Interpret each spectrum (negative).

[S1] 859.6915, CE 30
- 61.988=2.5
- 78.959=72.3 "O3P-"
- 168.043=88.0 "C4H11NO4P-"
- 799.670=100.0 "C46H92N2O6P- (C2H4O2 lost)"
- 800.672=4.0
SM 42:1;O2, C47H95N2O6P, [M+HCOO]-; sphingomyelin by its class-specific fragments. Sum composition; the individual chains are not resolved. Elutes at 21.6 min.

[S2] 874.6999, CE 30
- 59.013=61.6 "C2H3O2-"
- 61.988=20.6
- 71.014=36.5 "C3H3O2-"
- 78.959=36.8
- 89.024=100.0 "C3H5O3-"
- 101.024=23.8 "C4H5O3-"
- 113.025=25.5 "C5H5O3-"
- 119.035=31.7 "C4H7O4-"
- 123.952=12.9
- 152.995=20.3
- 267.233=18.5 "C17H31O2-"
- 367.358=35.3 "C24H47O2-"
- 422.400=28.1 "C27H52NO2-"
- 666.638=21.3
- 701.422=18.6
- 790.158=20.3
- 828.687=33.1
Ion formula C49H96NO11-; adduct and structure open. Estimated probability 0.97. Elutes at 21.6 min.

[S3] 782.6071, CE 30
- 70.942=4.2
- 279.232=40.3 "C18H31O2-"
- 282.062=4.9
- 298.987=4.5
- 307.264=29.1 "C20H35O2-"
- 335.296=100.0 "C22H39O2-"
- 354.877=4.9
- 674.153=5.6
- 782.600=10.2 "precursor"
Likely formula C45H86NO7P ([M-H]-, ion C45H85NO7P-). Likely class: Glycerophospholipids. Estimated probability 0.97. Elutes at 21.7 min.

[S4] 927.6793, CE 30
- 78.959=5.1 "O3P-"
- 112.986=100.0 "C2H2NaO4-"
- 168.043=8.1
- 799.665=10.5
Ion formula C49H97N2NaO10P-; adduct and structure open. This ion alone may not settle the call. Estimated probability 0.95. Elutes at 21.8 min.

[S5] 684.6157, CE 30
- 61.988=9.3
- 70.960=4.1
- 267.233=34.0 "C17H31O2-"
- 338.344=13.8 "C22H44NO-"
- 339.327=27.3 "C22H43O2-"
- 364.359=8.4 "C24H46NO-"
- 380.352=22.9
- 382.371=44.8
- 394.369=36.8 "C25H48NO2-"
- 491.170=4.5
- 592.634=4.2
- 602.585=5.8
- 638.609=100.0 "C40H80NO4- (CH2O2 lost)"
Ion formula C41H82NO6-; adduct and structure open. Likely class: Sphingolipids. Estimated probability 1.00. Elutes at 21.8 min.

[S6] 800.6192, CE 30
- 56.052=3.0
- 78.959=9.5 "O3P-"
- 133.111=4.4
- 140.012=4.9 "C2H7NO4P-"
- 173.106=4.6
- 212.754=4.5
- 281.249=100.0 "C18H33O2-"
- 283.264=16.5 "C18H35O2-"
- 309.280=5.0 "C20H37O2-"
- 337.311=18.8 "C22H41O2-"
- 339.328=35.8 "C22H43O2-"
- 716.695=4.7
phosphatidylethanolamine; PE 40:1; C45H88NO8P; [M-H]-. Only the total of carbons and double bonds is known. Elutes at 21.8 min.

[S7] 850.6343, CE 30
- 61.988=15.1
- 78.959=44.2 "O3P-"
- 101.887=5.8
- 168.043=29.9 "C4H11NO4P-"
- 196.038=6.9 "C5H11NO5P-"
- 303.233=100.0 "C20H31O2-"
- 367.358=85.5 "C24H47O2-"
- 524.148=6.8
- 564.403=8.2 "C29H59NO7P-"
- 800.669=39.2
- 850.625=10.0 "precursor"
Fragments are those of a phosphatidylethanolamine. Mass fits PE 20:4_24:0, C49H90NO8P, as [M-H]-. Chain lengths come from the fragments; sn-positions and double-bond positions are open. Elutes at 21.9 min.

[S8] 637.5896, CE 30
- 50.014=5.2
- 59.975=5.8
- 146.988=6.4
- 218.248=6.7
- 282.281=8.4 "C18H36NO-"
- 312.798=7.0
- 325.321=59.1 "C20H41N2O-"
- 492.100=8.9
- 591.583=100.0 "C38H75N2O2- (CH2O2 lost)"
Ion formula C39H77N2O4-; adduct and structure open. Estimated probability 1.00. Elutes at 22.0 min.

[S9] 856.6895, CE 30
- 59.014=62.5 "C2H3O2-"
- 64.892=6.2
- 71.014=42.7 "C3H3O2-"
- 89.024=74.9 "C3H5O3-"
- 101.024=43.8 "C4H5O3-"
- 113.024=12.2 "C5H5O3-"
- 117.858=6.4
- 119.035=15.5 "C4H7O4-"
- 191.907=7.3
- 237.222=10.9 "C16H29O-"
- 327.965=7.6
- 367.355=9.6
- 392.391=33.4 "C26H50NO-"
- 475.025=7.4
- 518.625=7.7
- 615.995=8.9
- 648.631=100.0 "C42H82NO3-"
- 717.351=7.9
- 810.683=88.0 "C48H92NO8- (CH2O2 lost)"
Ion formula C49H94NO10-; adduct and structure open. Estimated probability 0.99. Elutes at 22.1 min.

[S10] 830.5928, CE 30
- 62.903=5.0
- 63.015=5.2
- 80.899=5.5
- 279.233=100.0 "C18H31O2-"
- 281.250=6.0
- 283.265=51.3 "C18H35O2-"
- 285.172=7.2
- 595.181=8.7
- 770.564=11.2
- 774.853=6.8
Likely formula C44H84NO8P ([M+HCOO]-, ion C45H85NO10P-). Likely class: Glycerophospholipids. Estimated probability 0.97. Elutes at 22.1 min.

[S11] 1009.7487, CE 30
- 93.005=3.1
- 120.101=3.3
- 255.233=37.8 "C16H31O2-"
- 279.233=84.2 "C18H31O2-"
- 281.248=100.0 "C18H33O2-"
- 281.726=3.6
Likely formula C58H107O11P ([M-H]-, ion C58H106O11P-). Likely class: Glycerophospholipids. Estimated probability 0.97. Elutes at 22.2 min.
Structure candidates for C58H107O11P [M-H]-, most likely first: CCCCCC=CCC=CCCCCCCCC(=O)OC(COC(=O)CCCCCCCC=CCCCCCCCC)COP(=O)(O)OCC(CO)OC(=O)CCCCCCCCCCCCCCC (0.30); CCCCCC=CCC=CCCCCCCCC(=O)OC(CO)COP(=O)(O)OCC(COC(=O)CCCCCCCCCCCCCCC)OC(=O)CCCCCCCC=CCCCCCCCC (in silico) (0.07); other (0.63)

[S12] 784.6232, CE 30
- 61.988=5.5
- 78.027=6.1
- 162.840=10.5
- 269.882=6.5
- 281.250=24.1
- 283.264=15.6 "C18H35O2-"
- 309.280=44.5 "C20H37O2-"
- 337.311=100.0 "C22H41O2-"
- 509.059=7.2
- 558.602=8.4
- 784.621=9.4 "precursor"
Likely formula C45H88NO7P ([M-H]-, ion C45H87NO7P-). Likely class: Glycerophospholipids. Estimated probability 0.93. Elutes at 22.2 min.

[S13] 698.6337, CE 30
- 58.019=4.1
- 60.968=4.7
- 61.988=10.6
- 138.821=5.3
- 267.233=29.1 "C17H31O2-"
- 271.990=6.0
- 299.845=5.6
- 353.343=9.4 "C23H45O2-"
- 378.374=7.4 "C25H48NO-"
- 396.387=37.6
- 408.384=26.2 "C26H50NO2-"
- 548.671=6.1
- 652.624=100.0 "C41H82NO4- (CH2O2 lost)"
Ion formula C42H84NO6-; adduct and structure open. Likely class: Sphingolipids. Estimated probability 1.00. Elutes at 22.2 min.

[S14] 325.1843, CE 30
- 54.892=0.5
- 68.893=0.5
- 143.138=0.6
- 183.012=7.4 "C8H7O3S-"
- 225.145=0.7
- 325.184=100.0 "precursor"
Likely formula C18H30O3S ([M-H]-, ion C18H29O3S-). Likely class: Benzene and substituted derivatives. Estimated probability 0.90. Elutes at 22.2 min.
Structure candidates for C18H30O3S [M-H]-, most likely first: Dodecylbenzenesulfonic acid, CCCCCCCCCCCCc1ccc(S(=O)(=O)O)cc1 (0.30); 4-dodecan-3-ylbenzenesulfonic acid, CCCCCCCCCC(CC)c1ccc(S(=O)(=O)O)cc1 (0.16); 2-dodecylbenzenesulfonic acid, CCCCCCCCCCCCc1ccccc1S(=O)(=O)O (0.08); other (0.46)

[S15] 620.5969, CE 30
- 124.980=6.8
- 237.223=34.9 "C16H29O-"
- 263.239=11.0 "C18H31O-"
- 321.316=25.3 "C22H41O-"
- 338.341=8.5
- 364.358=100.0 "C24H46NO-"
- 565.193=7.2
- 572.575=8.8
- 590.590=14.0 "C39H76NO2- (CH2O lost)"
- 620.601=71.8 "precursor"
Tentative: Cer 40:1;O2 (C40H79NO3, [M-H]-). Only the total of carbons and double bonds is known. Class: ceramide. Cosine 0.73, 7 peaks. Elutes at 22.2 min.

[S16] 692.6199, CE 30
- 235.207=9.2 "C16H27O-"
- 237.222=10.1 "C16H29O-"
- 263.237=7.8
- 347.331=3.8
- 349.351=2.2
- 354.766=2.6
- 364.359=7.2 "C24H46NO-"
- 365.339=2.9
- 367.355=2.5
- 390.375=33.8 "C26H48NO-"
- 392.390=27.6 "C26H50NO-"
- 396.812=2.1
- 406.368=3.4
- 408.384=3.3
- 480.906=2.8
- 598.593=7.7 "C41H76NO- (C2H6O4 lost)"
- 614.584=8.1
- 616.598=9.8
- 646.614=100.0 "C42H80NO3- (CH2O2 lost)"
- 647.619=2.3
Ion formula C43H82NO5-; adduct and structure open. Estimated probability 1.00. Elutes at 22.3 min.

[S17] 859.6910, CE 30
- 78.959=75.2 "O3P-"
- 168.043=85.6 "C4H11NO4P-"
- 247.069=4.1
- 383.401=5.2 "C24H51N2O-"
- 642.643=4.3
- 744.190=4.2
- 757.282=5.9
- 799.670=100.0 "C46H92N2O6P- (C2H4O2 lost)"
Level 3: SM 42:1;O2 | C47H95N2O6P | [M+HCOO]-. Sum composition; the individual chains are not resolved. Elutes at 22.3 min.

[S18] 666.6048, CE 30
- 68.959=3.6
- 172.800=2.3
- 222.272=2.6
- 237.223=17.3 "C16H29O-"
- 263.238=7.8 "C18H31O-"
- 321.317=13.4 "C22H41O-"
- 338.344=10.8 "C22H44NO-"
- 339.326=8.7 "C22H43O2-"
- 364.358=62.7 "C24H46NO-"
- 380.354=3.5
- 555.773=2.3
- 572.573=7.4
- 588.570=3.5
- 590.589=8.0 "C39H76NO2- (C2H4O3 lost)"
- 620.599=100.0 "C40H78NO3- (CH2O2 lost)"
Ion formula C41H80NO5-; adduct and structure open. Likely class: Sphingolipids. Estimated probability 1.00. Elutes at 22.3 min.

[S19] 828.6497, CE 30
- 281.248=100.0 "C18H33O2-"
- 367.358=35.2 "C24H47O2-"
- 521.415=5.0
- 670.703=5.2
- 782.959=5.7
- 828.651=9.9 "precursor"
Likely formula C47H92NO8P ([M-H]-, ion C47H91NO8P-). Likely class: Glycerophospholipids. Estimated probability 0.92. Elutes at 22.4 min.

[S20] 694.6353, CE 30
- 239.237=9.8 "C16H31O-"
- 308.896=5.5
- 355.766=7.4
- 356.762=18.6
- 381.820=5.1
- 382.814=6.6
- 390.374=42.0 "C26H48NO-"
- 398.809=8.2
- 424.861=18.3
- 439.858=6.4
- 440.853=6.3
- 468.852=5.2
- 481.906=27.4
- 482.902=23.0
- 497.901=8.3
- 498.897=7.1
- 569.955=7.4
- 570.955=10.1
- 600.604=7.2
- 616.608=5.3
- 648.629=100.0 "C42H82NO3- (CH2O2 lost)"
- 660.973=5.3
Ion formula C43H84NO5-; adduct and structure open. Likely class: Sphingolipids. Estimated probability 0.97. Elutes at 22.5 min.

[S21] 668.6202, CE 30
- 134.041=4.7
- 298.108=5.1
- 321.318=6.7
- 364.359=49.3 "C24H46NO-"
- 380.353=8.3 "C24H46NO2-"
- 574.590=6.7
- 622.613=100.0 "C40H80NO3- (CH2O2 lost)"
Ion formula C41H82NO5-; adduct and structure open. Likely class: Sphingolipids. Estimated probability 1.00. Elutes at 22.5 min.

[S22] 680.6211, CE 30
- 237.222=19.7 "C16H29O-"
- 263.237=12.1
- 266.249=3.2
- 335.330=15.1
- 352.359=10.6 "C23H46NO-"
- 353.344=9.6
- 378.374=59.9 "C25H48NO-"
- 394.369=8.9 "C25H48NO2-"
- 586.595=6.1 "C40H76NO- (C2H6O4 lost)"
- 602.584=2.5
- 604.604=10.2 "C40H78NO2- (C2H4O3 lost)"
- 634.614=100.0 "C41H80NO3- (CH2O2 lost)"
Ion formula C42H82NO5-; adduct and structure open. Likely class: Sphingolipids. Estimated probability 1.00. Elutes at 22.5 min.

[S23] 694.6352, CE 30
- 72.074=3.0
- 237.222=12.4 "C16H29O-"
- 263.238=9.3 "C18H31O-"
- 266.249=2.8
- 349.348=17.0 "C24H45O-"
- 354.765=2.2
- 356.764=2.8
- 366.373=13.3
- 367.357=4.3
- 392.390=58.6 "C26H50NO-"
- 408.384=7.2 "C26H50NO2-"
- 482.905=2.8
- 570.957=2.3
- 600.609=4.0
- 616.599=3.2
- 618.615=8.4
- 648.630=100.0 "C42H82NO3- (CH2O2 lost)"
- 649.630=3.3
Ion formula C43H84NO5-; adduct and structure open. Likely class: Sphingolipids. Estimated probability 1.00. Elutes at 22.8 min.

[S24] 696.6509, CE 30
- 61.940=8.7
- 61.988=8.8
- 134.888=9.1
- 183.868=9.2
- 331.109=12.2
- 374.441=9.6
- 392.391=18.2
- 402.676=10.5
- 402.729=10.7
- 483.902=20.7
- 650.647=100.0 "C42H84NO3- (CH2O2 lost)"
Ion formula C43H86NO5-; adduct and structure open. Likely class: Sphingolipids. Estimated probability 0.99. Elutes at 23.0 min.

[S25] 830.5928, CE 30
- 60.916=7.9
- 181.112=9.0
- 279.234=100.0
- 283.264=51.7 "C18H35O2-"
- 316.971=10.1
- 364.656=10.8
- 406.385=10.2
- 429.355=9.2
- 761.621=11.0
- 770.567=11.5
- 792.467=12.5
Fragments are those of a phosphatidylcholine. Mass fits PC 18:0_18:2, C44H84NO8P, as [M+HCOO]-. Chain lengths come from the fragments; sn-positions and double-bond positions are open. Elutes at 23.3 min.

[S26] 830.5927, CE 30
- 56.070=7.0
- 279.232=100.0 "C18H31O2-"
- 283.264=40.5 "C18H35O2-"
- 332.298=8.1
- 437.497=10.5
- 451.486=8.9
- 540.593=8.4
- 721.145=9.3
- 761.002=11.6
- 770.564=13.4
Likely formula C44H84NO8P ([M+HCOO]-, ion C45H85NO10P-). Likely class: Glycerophospholipids. Estimated probability 0.95. Elutes at 23.7 min.

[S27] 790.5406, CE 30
- 153.185=8.3
- 283.268=90.0
- 327.234=100.0 "C22H31O2-"
- 413.371=8.7
- 480.312=9.5 "C30H42NO4-"
- 531.683=7.9
- 601.403=7.6 "C36H58O5P-"
- 790.538=59.4 "precursor"
Likely formula C45H78NO8P ([M-H]-, ion C45H77NO8P-). Likely class: Glycerophospholipids. Estimated probability 0.97. Elutes at 24.5 min.

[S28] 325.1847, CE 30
- 61.988=0.7
- 128.937=0.5
- 183.012=6.5 "C8H7O3S-"
- 216.756=0.6
- 225.058=0.7
- 325.184=100.0 "precursor"
Ion formula C18H29O3S-; adduct and structure open. Likely class: Benzene and substituted derivatives. Estimated probability 0.92. Elutes at 27.0 min.

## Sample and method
MS platform: Thermo Q Exactive Orbitrap
Preparation in this study: Heart tissue (15 mg) extracted with 90% isopropanol, dried, reconstituted in acetonitrile/isopropanol/water with Splash Lipidomix standards. C18 reversed-phase UHPLC, Q Exactive Orbitrap, data-dependent MS/MS, positive and negative mode in separate runs.
Sample metadata: run type: pooled QC; method: negative mode; chromatography: Reversed phase; Imtakt Cadenza CD-C18 (150 x 2.1mm, 3um); treatment: High Fat Diet; genotype: CHCHD10 S55L Het
Study: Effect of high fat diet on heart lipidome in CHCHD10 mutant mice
